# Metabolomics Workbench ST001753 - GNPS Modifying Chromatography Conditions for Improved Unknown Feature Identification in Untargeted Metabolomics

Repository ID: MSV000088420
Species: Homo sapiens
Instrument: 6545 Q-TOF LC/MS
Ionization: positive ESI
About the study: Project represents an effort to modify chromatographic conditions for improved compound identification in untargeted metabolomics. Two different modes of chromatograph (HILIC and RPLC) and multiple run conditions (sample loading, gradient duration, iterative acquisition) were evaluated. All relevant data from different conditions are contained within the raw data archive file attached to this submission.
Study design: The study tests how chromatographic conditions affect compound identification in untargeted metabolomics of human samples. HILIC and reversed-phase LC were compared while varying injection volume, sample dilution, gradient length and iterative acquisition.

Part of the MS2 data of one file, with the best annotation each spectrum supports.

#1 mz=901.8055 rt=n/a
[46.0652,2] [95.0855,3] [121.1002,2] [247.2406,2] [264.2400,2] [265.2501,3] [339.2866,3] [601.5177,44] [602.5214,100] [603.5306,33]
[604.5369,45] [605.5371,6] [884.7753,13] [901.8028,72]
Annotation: No annotation.

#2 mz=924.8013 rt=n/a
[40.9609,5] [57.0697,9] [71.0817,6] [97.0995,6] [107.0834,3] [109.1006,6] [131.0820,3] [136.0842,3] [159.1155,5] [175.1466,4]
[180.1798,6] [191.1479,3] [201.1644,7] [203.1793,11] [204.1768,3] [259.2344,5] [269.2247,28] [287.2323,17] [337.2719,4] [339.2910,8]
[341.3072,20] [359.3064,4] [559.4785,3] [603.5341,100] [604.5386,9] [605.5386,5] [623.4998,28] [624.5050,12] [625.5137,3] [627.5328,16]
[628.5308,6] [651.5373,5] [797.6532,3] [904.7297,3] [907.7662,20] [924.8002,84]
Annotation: triacylglycerol; TG 56:6; C59H102O6; [M+NH4]+.
Peak assignments: 57.0697 C4H9+ | 109.1006 C8H13+ | 159.1155 C12H15+ | 203.1793 C15H23+ | 269.2247 C20H29+ | 337.2719 C21H37O3+ | 341.3072 C24H39N+• | 603.5341 C39H71O4+ | 623.4998 C41H67O4+ | 627.5328 C41H71O4+ | 628.5308 C40H70NO4+ | 924.8002 C59H106NO6+ precursor

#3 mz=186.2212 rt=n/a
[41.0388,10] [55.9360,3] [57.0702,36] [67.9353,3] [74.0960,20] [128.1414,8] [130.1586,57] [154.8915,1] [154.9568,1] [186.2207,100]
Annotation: Ion formula C12H28N+; adduct and structure open. Likely class: Organonitrogen compounds. Confidence 1.00.
Peak assignments: 41.0388 C3H5+ | 57.0702 C4H9+ | 74.0960 C4H12N+ | 130.1586 C8H20N+ (loss of C4H8) | 186.2207 C12H28N+ precursor

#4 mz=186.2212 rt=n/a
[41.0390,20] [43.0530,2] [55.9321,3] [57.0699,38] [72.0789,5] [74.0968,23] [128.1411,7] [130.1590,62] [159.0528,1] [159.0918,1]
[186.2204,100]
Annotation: Ion formula C12H28N+; adduct and structure open. Likely class: Organonitrogen compounds. Confidence 1.00.
Peak assignments: 41.0390 C3H5+ | 57.0699 C4H9+ | 74.0968 C4H12N+ | 130.1590 C8H20N+ (loss of C4H8) | 186.2204 C12H28N+ precursor

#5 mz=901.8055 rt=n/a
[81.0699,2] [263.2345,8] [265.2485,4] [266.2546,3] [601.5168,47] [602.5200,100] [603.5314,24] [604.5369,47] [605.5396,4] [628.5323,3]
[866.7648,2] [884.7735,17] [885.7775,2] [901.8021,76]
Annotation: Not annotated.
